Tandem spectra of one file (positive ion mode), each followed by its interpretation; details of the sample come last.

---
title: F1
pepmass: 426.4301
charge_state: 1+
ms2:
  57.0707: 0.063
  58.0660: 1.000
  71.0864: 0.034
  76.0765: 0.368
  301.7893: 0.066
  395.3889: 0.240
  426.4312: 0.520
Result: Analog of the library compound (CCCCCCCCCCCCCCCCCCCCCCCC(=O)NCCCC(=O)O); mass difference -27.9949, -CO. Ion C27H56NO2+, neutral C27H55NO2. The link is tentative. RT 271 s. Energy setting: 40.
Peak formulas, by exact mass: 57.0707 = C4H9+; 58.0660 = C3H8N+; 71.0864 = C5H11+; 76.0765 = C3H10NO+; 426.4312 = precursor

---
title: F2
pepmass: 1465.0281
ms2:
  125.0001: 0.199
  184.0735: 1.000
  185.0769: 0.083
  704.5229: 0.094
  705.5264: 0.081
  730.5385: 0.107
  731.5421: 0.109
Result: No confident match or formula. RT 271 s. Energy setting: 40.

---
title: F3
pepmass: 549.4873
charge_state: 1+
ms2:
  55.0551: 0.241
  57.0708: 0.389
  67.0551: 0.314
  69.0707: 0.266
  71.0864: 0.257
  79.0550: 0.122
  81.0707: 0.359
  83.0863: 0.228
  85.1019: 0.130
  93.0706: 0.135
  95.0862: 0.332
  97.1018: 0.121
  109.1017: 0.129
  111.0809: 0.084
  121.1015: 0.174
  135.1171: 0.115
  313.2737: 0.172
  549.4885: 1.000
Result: The ion is C35H65O4+. RT 272 s. Energy setting: 40.
Peak formulas, by exact mass: 55.0551 = C4H7+; 57.0708 = C4H9+; 67.0551 = C5H7+; 69.0707 = C5H9+; 71.0864 = C5H11+; 79.0550 = C6H7+; 81.0707 = C6H9+; 83.0863 = C6H11+; 85.1019 = C6H13+; 93.0706 = C7H9+; 95.0862 = C7H11+; 97.1018 = C7H13+; 109.1017 = C8H13+; 111.0809 = C7H11O+; 121.1015 = C9H13+; 135.1171 = C10H15+; 549.4885 = precursor

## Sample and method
Organism: Homo sapiens
MS platform: Thermo Q Exactive HF hybrid Orbitrap
Material: A549 cells
Strain: A549
Time: 4 days
Treatment: mock infection (DMEM only)
Data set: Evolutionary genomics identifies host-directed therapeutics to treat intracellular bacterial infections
